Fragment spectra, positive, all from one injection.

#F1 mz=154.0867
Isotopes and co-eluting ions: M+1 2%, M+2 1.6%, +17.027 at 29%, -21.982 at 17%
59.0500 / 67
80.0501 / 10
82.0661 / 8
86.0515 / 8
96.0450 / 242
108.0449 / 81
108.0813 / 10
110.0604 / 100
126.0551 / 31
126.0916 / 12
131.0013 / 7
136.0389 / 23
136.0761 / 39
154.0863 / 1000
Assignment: Composition C8H12NO2+; not identified further. RT = 6.5 min.
Peak formulas, by exact mass: 59.0500: C3H7O+ (C5H5NO lost); 80.0501: C5H6N+ (C3H6O2 lost); 96.0450: C5H6NO+ (C3H6O lost); 108.0449: C6H6NO+ (C2H6O lost); 110.0604: C6H8NO+ (C2H4O lost); 126.0551: C6H8NO2+ (C2H4 lost); 126.0916: C7H12NO+ (CO lost); 136.0761: C8H10NO+ (H2O lost); 154.0863: C8H12NO2+ (precursor)

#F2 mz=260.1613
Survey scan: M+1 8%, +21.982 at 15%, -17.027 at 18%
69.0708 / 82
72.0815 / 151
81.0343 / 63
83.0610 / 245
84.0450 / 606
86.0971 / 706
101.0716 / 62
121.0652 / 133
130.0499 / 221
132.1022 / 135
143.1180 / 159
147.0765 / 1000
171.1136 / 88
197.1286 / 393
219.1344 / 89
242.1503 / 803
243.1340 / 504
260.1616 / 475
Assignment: C11H22N3O4+; most likely C11H21N3O4 as [M+H]+. No structure assigned. RT = 6.1 min.
Peak formulas, by exact mass: 69.0708: C5H9+ (C6H13N3O4 lost); 72.0815: C4H10N+ (C7H12N2O4 lost); 81.0343: C5H5O+ (C6H17N3O3 lost); 83.0610: C4H7N2+ (C7H15NO4 lost); 84.0450: C4H6NO+ (C7H16N2O3 lost); 86.0971: C5H12N+ (C6H10N2O4 lost); 101.0716: C4H9N2O+ (C7H13NO3 lost); 121.0652: C8H9O+ (C3H13N3O3 lost); 130.0499: C5H8NO3+ (C6H14N2O lost); 132.1022: C6H14NO2+ (C5H8N2O2 lost); 143.1180: C7H15N2O+ (C4H7NO3 lost); 147.0765: C5H11N2O3+ (C6H11NO lost); 171.1136: C8H15N2O2+ (C3H7NO2 lost); 197.1286: C10H17N2O2+ (CH5NO2 lost); 219.1344: C9H19N2O4+ (C2H3N lost); 242.1503: C11H20N3O3+ (H2O lost); 243.1340: C11H19N2O4+ (NH3 lost); 260.1616: C11H22N3O4+ (precursor)
Ranked candidates for C11H21N3O4 [M+H]+: Gln-Ile, CCC(C)C(NC(=O)C(N)CCC(N)=O)C(=O)O, p=6%; Gln-Leu, CC(C)CC(NC(=O)C(N)CCC(N)=O)C(=O)O, p=5%; none of these, p=89%

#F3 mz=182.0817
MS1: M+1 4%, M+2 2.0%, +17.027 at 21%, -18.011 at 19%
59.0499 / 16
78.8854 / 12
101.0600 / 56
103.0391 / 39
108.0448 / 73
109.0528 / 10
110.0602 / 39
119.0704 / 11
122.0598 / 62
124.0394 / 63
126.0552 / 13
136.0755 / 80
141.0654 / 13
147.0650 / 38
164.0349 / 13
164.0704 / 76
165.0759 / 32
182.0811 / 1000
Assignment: Tentative composition C9H12NO3+. Another ion of the same compound would help confirm this. RT = 6.6 min.
Peak formulas, by exact mass: 59.0499: C3H7O+ (C6H5NO2 lost); 101.0600: C5H9O2+ (C4H3NO lost); 103.0391: C4H7O3+ (C5H5N lost); 108.0448: C6H6NO+ (C3H6O2 lost); 109.0528: C6H7NO+•; 110.0602: C6H8NO+ (C3H4O2 lost); 122.0598: C7H8NO+ (C2H4O2 lost); 124.0394: C6H6NO2+ (C3H6O lost); 126.0552: C6H8NO2+ (C3H4O lost); 136.0755: C8H10NO+ (CH2O2 lost); 164.0704: C9H10NO2+ (H2O lost); 182.0811: C9H12NO3+ (precursor)

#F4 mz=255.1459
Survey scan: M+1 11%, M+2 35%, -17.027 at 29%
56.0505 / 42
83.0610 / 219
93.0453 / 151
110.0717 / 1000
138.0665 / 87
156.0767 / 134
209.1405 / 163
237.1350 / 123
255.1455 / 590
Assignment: C11H18N4O3, [M+H]+: histidyl-dl-valine or an isomer (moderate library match). CC(C)C(NC(=O)C(N)Cc1c[nH]cn1)C(=O)O. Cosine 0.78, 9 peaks. RT = 6.6 min.
Peak formulas, by exact mass: 83.0610: C4H7N2+ (C7H12N2O3 lost); 93.0453: C5H5N2+ (C6H14N2O3 lost); 110.0717: C5H8N3+ (C6H11NO3 lost); 138.0665: C6H8N3O+ (C5H11NO2 lost); 156.0767: C6H10N3O2+ (C5H9NO lost); 209.1405: C10H17N4O+ (CH2O2 lost); 237.1350: C11H17N4O2+ (H2O lost); 255.1455: C11H19N4O3+ (precursor)

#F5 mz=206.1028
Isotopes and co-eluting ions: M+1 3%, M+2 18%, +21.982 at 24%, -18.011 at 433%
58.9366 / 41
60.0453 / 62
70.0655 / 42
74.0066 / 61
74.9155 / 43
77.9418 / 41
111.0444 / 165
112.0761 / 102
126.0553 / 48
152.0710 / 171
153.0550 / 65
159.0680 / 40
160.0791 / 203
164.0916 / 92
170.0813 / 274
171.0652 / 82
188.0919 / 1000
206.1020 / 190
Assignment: Level 3: related to the [M+H]+ ion of swainsonine, OC1CN2CCCC(O)C2C1O, with +O2 (+31.9898 Da). Formula C8H15NO5, [M+H]+. The link is tentative. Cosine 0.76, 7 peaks. RT = 6.3 min.
Peak formulas, by exact mass: 60.0453: C2H6NO+ (C6H10O4 lost); 70.0655: C4H8N+ (C4H8O5 lost); 111.0444: C6H7O2+ (C2H9NO3 lost); 112.0761: C6H10NO+ (C2H6O4 lost); 152.0710: C8H10NO2+ (3 H2O lost); 170.0813: C8H12NO3+ (2 H2O lost); 188.0919: C8H14NO4+ (H2O lost); 206.1020: C8H16NO5+ (precursor)

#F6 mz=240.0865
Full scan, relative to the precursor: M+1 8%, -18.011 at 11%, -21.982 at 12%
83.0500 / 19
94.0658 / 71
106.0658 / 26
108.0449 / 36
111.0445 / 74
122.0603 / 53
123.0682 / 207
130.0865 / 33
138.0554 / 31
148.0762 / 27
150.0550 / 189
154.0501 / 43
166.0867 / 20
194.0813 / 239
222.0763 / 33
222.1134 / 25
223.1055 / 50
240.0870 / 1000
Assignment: C11H14NO5+; most likely C11H13NO5 as [M+H]+. No structure assigned. RT = 5.4 min.
Peak formulas, by exact mass: 83.0500: C5H7O+ (C6H7NO4 lost); 94.0658: C6H8N+ (C5H6O5 lost); 106.0658: C7H8N+ (C4H6O5 lost); 108.0449: C6H6NO+ (C5H8O4 lost); 111.0445: C6H7O2+ (C5H7NO3 lost); 122.0603: C7H8NO+ (C4H6O4 lost); 123.0682: C7H9NO+•; 138.0554: C7H8NO2+ (C4H6O3 lost); 148.0762: C9H10NO+ (C2H4O4 lost); 150.0550: C8H8NO2+ (C3H6O3 lost); 154.0501: C7H8NO3+ (C4H6O2 lost); 166.0867: C9H12NO2+ (C2H2O3 lost); 194.0813: C10H12NO3+ (CH2O2 lost); 222.0763: C11H12NO4+ (H2O lost); 240.0870: C11H14NO5+ (precursor)

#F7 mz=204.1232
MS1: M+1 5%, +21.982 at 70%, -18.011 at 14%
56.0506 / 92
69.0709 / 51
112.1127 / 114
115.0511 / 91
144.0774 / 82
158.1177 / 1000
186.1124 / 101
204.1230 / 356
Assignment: Composition C9H18NO4+; not identified further. RT = 6.3 min.
Peak formulas, by exact mass: 56.0506: C3H6N+ (C6H12O4 lost); 69.0709: C5H9+ (C4H9NO4 lost); 112.1127: C7H14N+ (C2H4O4 lost); 158.1177: C8H16NO2+ (CH2O2 lost); 186.1124: C9H16NO3+ (H2O lost); 204.1230: C9H18NO4+ (precursor)

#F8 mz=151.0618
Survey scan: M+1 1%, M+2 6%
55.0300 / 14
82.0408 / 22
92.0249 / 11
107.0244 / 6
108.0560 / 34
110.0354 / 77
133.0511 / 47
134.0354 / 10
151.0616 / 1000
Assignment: Level 3: related to the [M+H]+ ion of Hypoxanthine, O=c1[nH]cnc2[nH]cnc12, with +CH2 (+14.0157 Da). Likely C6H6N4O, observed as [M+H]+. Suggests one more CH2 (methylated form or homolog). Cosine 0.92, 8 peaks. RT = 6.1 min.
Peak formulas, by exact mass: 55.0300: C2H3N2+ (C4H4N2O lost); 82.0408: C3H4N3+ (C3H3NO lost); 92.0249: C4H2N3+ (C2H5NO lost); 107.0244: C5H3N2O+ (CH4N2 lost); 108.0560: C5H6N3+ (HNCO lost); 110.0354: C4H4N3O+ (C2H3N lost); 133.0511: C6H5N4+ (H2O lost); 134.0354: C6H4N3O+ (NH3 lost); 151.0616: C6H7N4O+ (precursor)

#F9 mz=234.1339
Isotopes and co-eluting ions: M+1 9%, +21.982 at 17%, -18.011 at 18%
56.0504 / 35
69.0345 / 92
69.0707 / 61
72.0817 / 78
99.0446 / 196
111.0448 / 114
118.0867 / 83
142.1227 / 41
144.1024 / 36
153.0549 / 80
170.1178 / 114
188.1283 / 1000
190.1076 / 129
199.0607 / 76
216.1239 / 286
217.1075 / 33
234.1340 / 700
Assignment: C10H20NO5+; most likely C10H19NO5 as [M+H]+. No structure assigned. RT = 6.5 min.
Peak formulas, by exact mass: 69.0345: C4H5O+ (C6H15NO4 lost); 69.0707: C5H9+ (C5H11NO5 lost); 72.0817: C4H10N+ (C6H10O5 lost); 99.0446: C5H7O2+ (C5H13NO3 lost); 111.0448: C6H7O2+ (C4H13NO3 lost); 118.0867: C5H12NO2+ (C5H8O3 lost); 142.1227: C8H16NO+ (C2H4O4 lost); 153.0549: C8H9O3+ (C2H11NO2 lost); 170.1178: C9H16NO2+ (CH2O2 + H2O lost); 188.1283: C9H18NO3+ (CH2O2 lost); 190.1076: C8H16NO4+ (C2H4O lost); 216.1239: C10H18NO4+ (H2O lost); 234.1340: C10H20NO5+ (precursor)

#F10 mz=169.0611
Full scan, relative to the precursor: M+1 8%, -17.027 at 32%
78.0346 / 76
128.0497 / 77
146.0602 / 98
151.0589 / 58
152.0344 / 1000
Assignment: Composition C7H9N2O3+; not identified further. RT = 5.7 min.
Peak formulas, by exact mass: 78.0346: C5H4N+ (C2H5NO3 lost); 152.0344: C7H6NO3+ (NH3 lost)
Ranked candidates for C7H8N2O3 [M+H]+: 3-hydrazinyl-4-hydroxybenzoic acid, NNc1cc(C(=O)O)ccc1O, p=16%; 5-hydrazinyl-2-hydroxybenzoic acid, NNc1ccc(O)c(C(=O)O)c1, p=5%; NNc1c(O)cccc1C(=O)O (in silico), p=4%; 3-hydrazinyl-2-hydroxybenzoic acid, NNc1cccc(C(=O)O)c1O, p=4%; none of these, p=71%

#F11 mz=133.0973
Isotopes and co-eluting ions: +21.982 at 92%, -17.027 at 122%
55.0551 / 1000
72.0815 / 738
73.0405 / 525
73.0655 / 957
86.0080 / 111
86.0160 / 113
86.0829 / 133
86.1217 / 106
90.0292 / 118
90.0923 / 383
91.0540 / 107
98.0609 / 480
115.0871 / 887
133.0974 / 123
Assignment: C5H13N2O2+; most likely C5H12N2O2 as [M+H]+. No structure assigned. Class: Carboximidic acids and derivatives. RT = 5.5 min.
Peak formulas, by exact mass: 55.0551: C4H7+ (CH6N2O2 lost); 72.0815: C4H10N+ (CH3NO2 lost); 73.0405: C2H5N2O+ (C3H8O lost); 73.0655: C4H9O+ (CH4N2O lost); 90.0923: C4H12NO+ (HNCO lost); 98.0609: C5H8NO+ (H2O + NH3 lost); 115.0871: C5H11N2O+ (H2O lost); 133.0974: C5H13N2O2+ (precursor)
Ranked candidates for C5H12N2O2 [M+H]+: 4-hydroxybutylurea, NC(=O)NCCCCO (in silico), p=19%; none of these, p=81%

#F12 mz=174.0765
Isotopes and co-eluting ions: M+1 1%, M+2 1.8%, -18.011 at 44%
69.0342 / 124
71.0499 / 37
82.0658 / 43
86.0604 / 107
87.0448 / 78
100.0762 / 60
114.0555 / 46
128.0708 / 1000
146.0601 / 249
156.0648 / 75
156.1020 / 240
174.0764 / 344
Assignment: Composition C7H12NO4+; not identified further. RT = 6.0 min.
Peak formulas, by exact mass: 69.0342: C4H5O+ (C3H7NO3 lost); 82.0658: C5H8N+ (C2H4O4 lost); 86.0604: C4H8NO+ (C3H4O3 lost); 87.0448: C4H7O2+ (C3H5NO2 lost); 100.0762: C5H10NO+ (C2H2O3 lost); 114.0555: C5H8NO2+ (C2H4O2 lost); 128.0708: C6H10NO2+ (CH2O2 lost); 156.0648: C7H10NO3+ (H2O lost); 174.0764: C7H12NO4+ (precursor)

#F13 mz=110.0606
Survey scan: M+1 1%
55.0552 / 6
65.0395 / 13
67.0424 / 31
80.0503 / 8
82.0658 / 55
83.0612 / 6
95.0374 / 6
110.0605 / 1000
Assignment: C6H8NO+; most likely C6H7NO as [M+H]+. No structure assigned. RT = 6.6 min.
Peak formulas, by exact mass: 55.0552: C4H7+ (C2HNO lost); 65.0395: C5H5+ (CH3NO lost); 80.0503: C5H6N+ (CH2O lost); 82.0658: C5H8N+ (CO lost); 95.0374: C5H5NO+•; 110.0605: C6H8NO+ (precursor)
Ranked candidates for C6H7NO [M+H]+: 3-Hydroxy-2-methylpyridine, Cc1ncccc1O, p=28%; 6-Methyl-3-hydroxypyridine, Cc1ccc(O)cn1, p=4%; none of these, p=68%

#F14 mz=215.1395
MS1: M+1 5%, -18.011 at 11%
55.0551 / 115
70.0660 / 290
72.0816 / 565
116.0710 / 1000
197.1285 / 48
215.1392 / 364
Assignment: [M+H]+ of Valylproline (C10H18N2O3); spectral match. CC(C)C(N)C(=O)N1CCCC1C(=O)O. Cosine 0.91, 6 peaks. RT = 5.7 min.
Peak formulas, by exact mass: 55.0551: C4H7+ (C6H12N2O3 lost); 70.0660: C4H8N+ pyrrolinium (proline/pyrrolidine immonium); 72.0816: C4H10N+ valine immonium; 116.0710: C5H10NO2+ (piece *N1CCCC1C(=O)O); 215.1392: C10H19N2O3+ (precursor)

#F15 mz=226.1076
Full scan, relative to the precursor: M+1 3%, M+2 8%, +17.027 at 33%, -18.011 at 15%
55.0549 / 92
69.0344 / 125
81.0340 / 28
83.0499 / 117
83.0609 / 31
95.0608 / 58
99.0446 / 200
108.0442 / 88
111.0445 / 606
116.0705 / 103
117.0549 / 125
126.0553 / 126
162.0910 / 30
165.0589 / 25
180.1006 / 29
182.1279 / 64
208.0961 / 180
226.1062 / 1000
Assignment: C11H16NO4+; most likely C11H15NO4 as [M+H]+. No structure assigned. RT = 6.3 min.
Peak formulas, by exact mass: 55.0549: C4H7+ (C7H9NO4 lost); 69.0344: C4H5O+ (C7H11NO3 lost); 81.0340: C5H5O+ (C6H11NO3 lost); 83.0499: C5H7O+ (C6H9NO3 lost); 99.0446: C5H7O2+ (C6H9NO2 lost); 108.0442: C6H6NO+ (C5H10O3 lost); 111.0445: C6H7O2+ (C5H9NO2 lost); 116.0705: C5H10NO2+ (C6H6O2 lost); 117.0549: C5H9O3+ (C6H7NO lost); 126.0553: C6H8NO2+ (C5H8O2 lost); 162.0910: C10H12NO+ (CH2O2 + H2O lost); 208.0961: C11H14NO3+ (H2O lost); 226.1062: C11H16NO4+ (precursor)
Ranked candidates for C11H15NO4 [M+H]+: O=C(O)C1CCCN1Cc1ccc(CO)o1, p=45%; none of these, p=55%

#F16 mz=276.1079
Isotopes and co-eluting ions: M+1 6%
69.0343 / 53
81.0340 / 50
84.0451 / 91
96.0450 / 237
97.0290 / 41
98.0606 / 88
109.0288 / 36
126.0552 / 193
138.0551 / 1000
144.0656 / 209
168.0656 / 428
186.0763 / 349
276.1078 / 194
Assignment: Composition C11H18NO7+; not identified further. RT = 5.4 min.
Peak formulas, by exact mass: 69.0343: C4H5O+; 81.0340: C5H5O+ (C6H13NO6 lost); 84.0451: C4H6NO+ (C7H12O6 lost); 96.0450: C5H6NO+ (C6H12O6 lost); 97.0290: C5H5O2+ (C6H13NO5 lost); 98.0606: C5H8NO+ (C6H10O6 lost); 126.0552: C6H8NO2+ (C5H10O5 lost); 138.0551: C7H8NO2+ (C4H10O5 lost); 144.0656: C6H10NO3+ (C5H8O4 lost); 168.0656: C8H10NO3+ (C3H8O4 lost); 186.0763: C8H12NO4+ (C3H6O3 lost); 276.1078: C11H18NO7+ (precursor)

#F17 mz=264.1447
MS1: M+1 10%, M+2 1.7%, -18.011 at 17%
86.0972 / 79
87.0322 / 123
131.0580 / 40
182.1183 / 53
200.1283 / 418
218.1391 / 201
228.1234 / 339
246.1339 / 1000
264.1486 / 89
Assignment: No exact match. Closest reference: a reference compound, CC(C)CC(NC(C=O)C(O)C(O)C(O)CO)C(=O)O ([M+H]+ 294.1547), shifted by -30.0106 (-CH2O). So [M+H]+ of C11H21NO6. The scaffold is a hypothesis. RT = 5.7 min.
Peak formulas, by exact mass: 86.0972: C5H12N+ (C6H10O6 lost); 182.1183: C10H16NO2+ (CH6O4 lost); 200.1283: C10H18NO3+ (CH2O2 + H2O lost); 218.1391: C10H20NO4+ (CH2O2 lost); 228.1234: C11H18NO4+ (2 H2O lost); 246.1339: C11H20NO5+ (H2O lost)

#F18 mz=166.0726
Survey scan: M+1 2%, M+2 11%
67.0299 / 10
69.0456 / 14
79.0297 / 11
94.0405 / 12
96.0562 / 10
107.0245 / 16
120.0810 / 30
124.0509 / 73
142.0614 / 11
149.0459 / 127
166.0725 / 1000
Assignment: Putatively 7-MeG (C6H7N5O, [M+H]+): Cn1cnc2[nH]c(=N)nc(O)c21. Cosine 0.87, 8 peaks. RT = 6.4 min.
Peak formulas, by exact mass: 67.0299: C3H3N2+ (C3H5N3O lost); 69.0456: C3H5N2+ (C3H3N3O lost); 79.0297: C4H3N2+ (C2H5N3O lost); 94.0405: C4H4N3+ (C2H4N2O lost); 96.0562: C4H6N3+ (C2H2N2O lost); 107.0245: C5H3N2O+ (CH5N3 lost); 124.0509: C5H6N3O+ (CH2N2 lost); 149.0459: C6H5N4O+ (NH3 lost); 166.0725: C6H8N5O+ (precursor)

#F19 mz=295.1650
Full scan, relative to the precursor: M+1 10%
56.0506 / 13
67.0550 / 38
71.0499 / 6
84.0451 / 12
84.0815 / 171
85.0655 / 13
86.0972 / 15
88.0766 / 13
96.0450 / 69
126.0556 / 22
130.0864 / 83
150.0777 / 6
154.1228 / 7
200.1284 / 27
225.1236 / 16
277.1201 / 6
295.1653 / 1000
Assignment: Composition C15H23N2O4+; not identified further. Class: Carboxylic acids and derivatives. RT = 5.8 min.
Peak formulas, by exact mass: 56.0506: C3H6N+; 67.0550: C5H7+; 84.0451: C4H6NO+; 84.0815: C5H10N+; 85.0655: C5H9O+; 86.0972: C5H12N+; 88.0766: C4H10NO+; 96.0450: C5H6NO+ (C10H17NO3 lost); 126.0556: C6H8NO2+ (C9H15NO2 lost); 130.0864: C6H12NO2+ (C9H11NO2 lost); 200.1284: C10H18NO3+ (C5H5NO lost); 225.1236: C11H17N2O3+ (C4H6O lost); 295.1653: C15H23N2O4+ (precursor)

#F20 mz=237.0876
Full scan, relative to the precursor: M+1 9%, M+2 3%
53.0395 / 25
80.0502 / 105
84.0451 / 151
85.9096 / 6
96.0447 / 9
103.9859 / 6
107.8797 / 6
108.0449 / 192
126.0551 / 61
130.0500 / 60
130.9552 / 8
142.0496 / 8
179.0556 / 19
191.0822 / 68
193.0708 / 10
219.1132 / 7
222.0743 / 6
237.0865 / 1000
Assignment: Composition C11H13N2O4+; not identified further. Class: Carboxylic acids and derivatives. RT = 5.5 min.
Peak formulas, by exact mass: 53.0395: C4H5+ (C7H8N2O4 lost); 80.0502: C5H6N+ (C6H7NO4 lost); 84.0451: C4H6NO+ (C7H7NO3 lost); 96.0447: C5H6NO+ (C6H7NO3 lost); 108.0449: C6H6NO+ (C5H7NO3 lost); 126.0551: C6H8NO2+ (C5H5NO2 lost); 130.0500: C5H8NO3+ (C6H5NO lost); 142.0496: C6H8NO3+ (C5H5NO lost); 191.0822: C10H11N2O2+ (CH2O2 lost); 237.0865: C11H13N2O4+ (precursor)

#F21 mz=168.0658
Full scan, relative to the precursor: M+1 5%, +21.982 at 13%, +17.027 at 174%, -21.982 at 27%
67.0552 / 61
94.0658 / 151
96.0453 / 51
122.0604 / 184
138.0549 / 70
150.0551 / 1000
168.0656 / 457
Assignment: C8H10NO3+; most likely C8H9NO3 as [M+H]+. No structure assigned. RT = 5.4 min.
Peak formulas, by exact mass: 67.0552: C5H7+ (C3H3NO3 lost); 94.0658: C6H8N+ (C2H2O3 lost); 96.0453: C5H6NO+ (C3H4O2 lost); 122.0604: C7H8NO+ (CH2O2 lost); 138.0549: C7H8NO2+ (CH2O lost); 150.0551: C8H8NO2+ (H2O lost); 168.0656: C8H10NO3+ (precursor)
Ranked candidates for C8H9NO3 [M+H]+: Pyridoxal, Cc1ncc(CO)c(C=O)c1O, p=15%; none of these, p=85%

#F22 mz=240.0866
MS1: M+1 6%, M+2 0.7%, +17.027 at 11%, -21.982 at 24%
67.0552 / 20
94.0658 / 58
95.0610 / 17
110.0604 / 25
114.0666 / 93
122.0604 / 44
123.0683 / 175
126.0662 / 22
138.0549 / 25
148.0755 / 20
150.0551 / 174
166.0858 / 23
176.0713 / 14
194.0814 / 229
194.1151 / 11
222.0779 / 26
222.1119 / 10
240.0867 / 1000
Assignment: C11H14NO5+; most likely C11H13NO5 as [M+H]+. No structure assigned. RT = 6.7 min.
Peak formulas, by exact mass: 67.0552: C5H7+ (C6H7NO5 lost); 94.0658: C6H8N+ (C5H6O5 lost); 110.0604: C6H8NO+ (C5H6O4 lost); 122.0604: C7H8NO+ (C4H6O4 lost); 123.0683: C7H9NO+•; 138.0549: C7H8NO2+ (C4H6O3 lost); 148.0755: C9H10NO+ (C2H4O4 lost); 150.0551: C8H8NO2+ (C3H6O3 lost); 166.0858: C9H12NO2+ (C2H2O3 lost); 176.0713: C10H10NO2+ (CH2O2 + H2O lost); 194.0814: C10H12NO3+ (CH2O2 lost); 240.0867: C11H14NO5+ (precursor)

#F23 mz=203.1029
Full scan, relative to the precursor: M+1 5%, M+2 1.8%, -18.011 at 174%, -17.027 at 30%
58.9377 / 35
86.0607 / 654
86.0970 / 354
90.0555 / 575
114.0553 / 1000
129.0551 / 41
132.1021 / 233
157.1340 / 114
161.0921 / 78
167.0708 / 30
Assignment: C8H15N2O4+; most likely C8H14N2O4 as [M+H]+. No structure assigned. RT = 5.8 min.
Peak formulas, by exact mass: 86.0607: C4H8NO+ (C4H7NO3 lost); 86.0970: C5H12N+ (C3H3NO4 lost); 90.0555: C3H8NO2+ (C5H7NO2 lost); 114.0553: C5H8NO2+ (C3H7NO2 lost); 129.0551: C6H9O3+ (C2H6N2O lost); 132.1021: C6H14NO2+ (C2HNO2 lost); 161.0921: C6H13N2O3+ (C2H2O lost)
Ranked candidates for C8H14N2O4 [M+H]+: 2-[[(2S)-2-acetamidopropanoyl]amino]propanoic acid, CC(=O)NC(C)C(=O)NC(C)C(=O)O, p=51%; none of these, p=49%

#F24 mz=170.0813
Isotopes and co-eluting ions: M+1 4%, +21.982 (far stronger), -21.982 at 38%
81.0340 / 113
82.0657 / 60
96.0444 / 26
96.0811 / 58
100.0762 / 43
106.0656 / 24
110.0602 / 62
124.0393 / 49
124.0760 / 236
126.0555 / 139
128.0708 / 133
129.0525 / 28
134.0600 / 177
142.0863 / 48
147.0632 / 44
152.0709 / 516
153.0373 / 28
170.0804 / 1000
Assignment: Composition C8H12NO3+; not identified further. RT = 5.5 min.
Peak formulas, by exact mass: 81.0340: C5H5O+ (C3H7NO2 lost); 82.0657: C5H8N+ (C3H4O3 lost); 96.0444: C5H6NO+ (C3H6O2 lost); 96.0811: C6H10N+ (C2H2O3 lost); 100.0762: C5H10NO+ (C3H2O2 lost); 106.0656: C7H8N+ (CH2O2 + H2O lost); 110.0602: C6H8NO+ (C2H4O2 lost); 124.0393: C6H6NO2+ (C2H6O lost); 124.0760: C7H10NO+ (CH2O2 lost); 126.0555: C6H8NO2+ (C2H4O lost); 128.0708: C6H10NO2+ (C2H2O lost); 134.0600: C8H8NO+ (2 H2O lost); 142.0863: C7H12NO2+ (CO lost); 152.0709: C8H10NO2+ (H2O lost); 170.0804: C8H12NO3+ (precursor)

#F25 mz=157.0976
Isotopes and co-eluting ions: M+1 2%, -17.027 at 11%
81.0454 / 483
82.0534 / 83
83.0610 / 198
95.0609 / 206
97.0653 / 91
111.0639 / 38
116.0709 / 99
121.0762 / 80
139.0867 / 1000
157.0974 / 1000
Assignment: C7H13N2O2+; most likely C7H12N2O2 as [M+H]+. No structure assigned. RT = 5.8 min.
Peak formulas, by exact mass: 81.0454: C4H5N2+ (C3H8O2 lost); 83.0610: C4H7N2+ (C3H6O2 lost); 95.0609: C5H7N2+ (C2H6O2 lost); 97.0653: C6H9O+ (CH4N2O lost); 116.0709: C5H10NO2+ (C2H3N lost); 121.0762: C7H9N2+ (2 H2O lost); 139.0867: C7H11N2O+ (H2O lost); 157.0974: C7H13N2O2+ (precursor)
Ranked candidates for C7H12N2O2 [M+H]+: CC(O)C(O)Cc1cnc[nH]1 (in silico), p=17%; none of these, p=83%

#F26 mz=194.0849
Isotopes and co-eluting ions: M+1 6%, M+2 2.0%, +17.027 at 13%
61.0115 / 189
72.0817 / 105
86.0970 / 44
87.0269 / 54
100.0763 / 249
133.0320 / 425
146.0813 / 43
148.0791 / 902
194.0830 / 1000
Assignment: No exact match. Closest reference: Methionine, CSCCC(N)C(=O)O ([M+H]+ 150.0583), shifted by +44.0262 (+C2H4O). So [M+H]+ of C7H15NO3S. The link is tentative. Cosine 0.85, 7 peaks. RT = 6.7 min.
Peak formulas, by exact mass: 61.0115: C2H5S+ (C5H11NO3 lost); 87.0269: C4H7S+ (C3H9NO3 lost); 100.0763: C5H10NO+ (C2H6O2S lost); 133.0320: C5H9O2S+ (C2H7NO lost); 146.0813: C6H12NO3+ (CH4S lost); 148.0791: C6H14NOS+ (CH2O2 lost); 194.0830: C7H16NO3S+ (precursor)

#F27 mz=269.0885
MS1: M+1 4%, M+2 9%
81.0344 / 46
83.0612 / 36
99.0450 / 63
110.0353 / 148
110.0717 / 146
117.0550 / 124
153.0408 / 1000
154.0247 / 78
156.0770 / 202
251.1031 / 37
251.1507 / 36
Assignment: C10H13N4O5+; most likely C10H12N4O5 as [M+H]+. No structure assigned. Class: Purine nucleosides. RT = 6.2 min.
Peak formulas, by exact mass: 81.0344: C5H5O+ (C5H8N4O4 lost); 99.0450: C5H7O2+ (C5H6N4O3 lost); 110.0353: C4H4N3O+ (C6H9NO4 lost); 110.0717: C5H8N3+ (C5H5NO5 lost); 117.0550: C5H9O3+ (C5H4N4O2 lost); 153.0408: C5H5N4O2+ (C5H8O3 lost); 154.0247: C5H4N3O3+ (C5H9NO2 lost); 156.0770: C6H10N3O2+ (C4H3NO3 lost)
Ranked candidates for C10H12N4O5 [M+H]+: O=c1[nH]c(=O)c2ncn(C3CC(O)C(CO)O3)c2[nH]1, p=6%; xanthosine, O=c1nc(O)c2c(ncn2C2CC(O)C(CO)O2)[nH]1, p=4%; none of these, p=90%

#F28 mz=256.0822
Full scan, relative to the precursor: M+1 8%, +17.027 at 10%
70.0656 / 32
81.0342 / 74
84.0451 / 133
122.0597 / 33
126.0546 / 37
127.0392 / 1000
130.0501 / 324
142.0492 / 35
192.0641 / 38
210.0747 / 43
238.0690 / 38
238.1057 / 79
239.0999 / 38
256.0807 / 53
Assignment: C11H14NO6+; most likely C11H13NO6 as [M+H]+. No structure assigned. RT = 6.2 min.
Peak formulas, by exact mass: 81.0342: C5H5O+ (C6H9NO5 lost); 84.0451: C4H6NO+ (C7H8O5 lost); 127.0392: C6H7O3+ (C5H7NO3 lost); 130.0501: C5H8NO3+ (C6H6O3 lost); 256.0807: C11H14NO6+ (precursor)

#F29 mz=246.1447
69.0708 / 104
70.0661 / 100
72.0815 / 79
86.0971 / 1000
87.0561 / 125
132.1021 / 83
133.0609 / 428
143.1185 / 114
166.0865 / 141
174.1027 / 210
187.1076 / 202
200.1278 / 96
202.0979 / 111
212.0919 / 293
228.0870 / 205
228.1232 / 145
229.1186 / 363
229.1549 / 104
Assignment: C10H20N3O4+; most likely C10H19N3O4 as [M+H]+. No structure assigned. RT = 6.5 min.
Peak formulas, by exact mass: 69.0708: C5H9+ (C5H11N3O4 lost); 70.0661: C4H8N+ (C6H12N2O4 lost); 72.0815: C4H10N+ (C6H10N2O4 lost); 86.0971: C5H12N+ (C5H8N2O4 lost); 87.0561: C3H7N2O+ (C7H13NO3 lost); 132.1021: C6H14NO2+ (C4H6N2O2 lost); 133.0609: C4H9N2O3+ (C6H11NO lost); 143.1185: C7H15N2O+ (C3H5NO3 lost); 166.0865: C9H12NO2+ (CH8N2O2 lost); 174.1027: C10H12N3+ (H8O4 lost); 187.1076: C8H15N2O3+ (C2H5NO lost); 229.1186: C10H17N2O4+ (NH3 lost)

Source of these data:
Organism: Homo sapiens
Acquired on: Thermo Q Exactive HF hybrid Orbitrap
Preparation in this study: Stool polar metabolite extraction at 10 mg/mL; HILIC (SeQuant ZIC-pHILIC) LC-MS/MS on Thermo Q Exactive HF with data-dependent acquisition.
Material: feces
Clinical group: not peanut allergic (tolerant)
Sample metadata: allergic infant: Tolerant 8 yrs; chromatography: HILIC; SeQuant ZIC-pHILIC (150 x 2.1 mm,5um)
Project: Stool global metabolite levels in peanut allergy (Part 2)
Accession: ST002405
